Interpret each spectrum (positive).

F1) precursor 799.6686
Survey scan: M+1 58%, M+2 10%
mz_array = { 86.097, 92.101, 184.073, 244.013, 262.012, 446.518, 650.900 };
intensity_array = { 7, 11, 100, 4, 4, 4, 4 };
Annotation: Level 3: SM 41:2;O2 | C46H91N2O6P | [M+H]+. Observed at 191 s. Collision energy 30.

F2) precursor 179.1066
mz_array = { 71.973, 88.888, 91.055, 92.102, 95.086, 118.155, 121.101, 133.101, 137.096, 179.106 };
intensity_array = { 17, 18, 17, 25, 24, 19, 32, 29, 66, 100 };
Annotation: Composition C11H15O2+; not identified further. Observed at 236 s. Collision energy 30.

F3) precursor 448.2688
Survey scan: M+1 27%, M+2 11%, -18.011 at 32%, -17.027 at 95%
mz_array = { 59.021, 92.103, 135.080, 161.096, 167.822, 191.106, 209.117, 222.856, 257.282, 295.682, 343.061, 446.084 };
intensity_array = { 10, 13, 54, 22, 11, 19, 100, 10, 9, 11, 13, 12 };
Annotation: Composition C25H38NO6+; not identified further. Another ion of the same compound would help confirm this. Observed at 247 s. Collision energy 30.

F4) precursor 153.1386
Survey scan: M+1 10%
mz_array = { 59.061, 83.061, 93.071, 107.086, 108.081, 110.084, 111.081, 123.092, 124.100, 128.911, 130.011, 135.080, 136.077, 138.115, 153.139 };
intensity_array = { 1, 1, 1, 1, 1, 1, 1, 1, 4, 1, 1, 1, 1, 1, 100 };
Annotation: Composition C9H17N2+; not identified further. Observed at 300 s. Collision energy 30.

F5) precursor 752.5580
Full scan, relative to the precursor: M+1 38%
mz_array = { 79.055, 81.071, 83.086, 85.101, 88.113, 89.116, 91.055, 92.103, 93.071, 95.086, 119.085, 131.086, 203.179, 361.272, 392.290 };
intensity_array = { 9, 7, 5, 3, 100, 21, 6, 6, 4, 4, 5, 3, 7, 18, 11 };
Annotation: Composition C43H79NO7P+; not identified further. Likely class: Glycerophospholipids. Observed at 190 s. Collision energy 30.

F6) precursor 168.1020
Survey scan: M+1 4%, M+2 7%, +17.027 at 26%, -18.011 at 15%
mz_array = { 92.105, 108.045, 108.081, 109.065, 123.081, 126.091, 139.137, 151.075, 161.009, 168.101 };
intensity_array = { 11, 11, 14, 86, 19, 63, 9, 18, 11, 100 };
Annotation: Ion C9H14NO2+, likely [M+H]+ of C9H13NO2; structure open. Observed at 298 s. Collision energy 30.
Structure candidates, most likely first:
0.33 Azaspirodecanedione, O=C1CC2(CCCC2)CC(=O)N1 as [M+H]+
0.12 p-Tolyl acetate, CC(=O)Oc1ccc(C)cc1 as [M+NH4]+
0.04 o-Tolyl acetate, CC(=O)Oc1ccccc1C as [M+NH4]+
0.51 none of these

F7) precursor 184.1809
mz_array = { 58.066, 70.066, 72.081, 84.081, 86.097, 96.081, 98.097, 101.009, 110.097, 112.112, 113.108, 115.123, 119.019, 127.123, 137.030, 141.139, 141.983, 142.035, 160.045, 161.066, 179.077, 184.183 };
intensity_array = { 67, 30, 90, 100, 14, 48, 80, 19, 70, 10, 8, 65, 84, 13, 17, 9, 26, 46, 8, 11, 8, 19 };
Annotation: Composition C10H22N3+; not identified further. Observed at 290 s. Collision energy 30.

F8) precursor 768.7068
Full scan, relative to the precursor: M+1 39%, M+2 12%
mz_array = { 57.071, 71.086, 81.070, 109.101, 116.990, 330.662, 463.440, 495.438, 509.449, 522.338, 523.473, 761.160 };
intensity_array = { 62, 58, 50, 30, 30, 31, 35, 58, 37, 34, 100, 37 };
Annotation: Composition C47H94NO6+; not identified further. Observed at 217 s. Collision energy 30.

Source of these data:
Organism or sample type: Homo sapiens
Instrument: Thermo Q Exactive Orbitrap
Study design: Human CD34+ derived erythroid cells were CRISPR edited to delete GLUT1 (SLC2A1) or given a non-targeting guide, then differentiated into reticulocytes. Metabolomics and lipidomics were run to find metabolic changes from GLUT1 absence.
Material: cultured CD34+-derived reticulocytes
Extract: MeOH:MeCN:H2O (5:3:2)
Method: lipidomics, positive mode
Project: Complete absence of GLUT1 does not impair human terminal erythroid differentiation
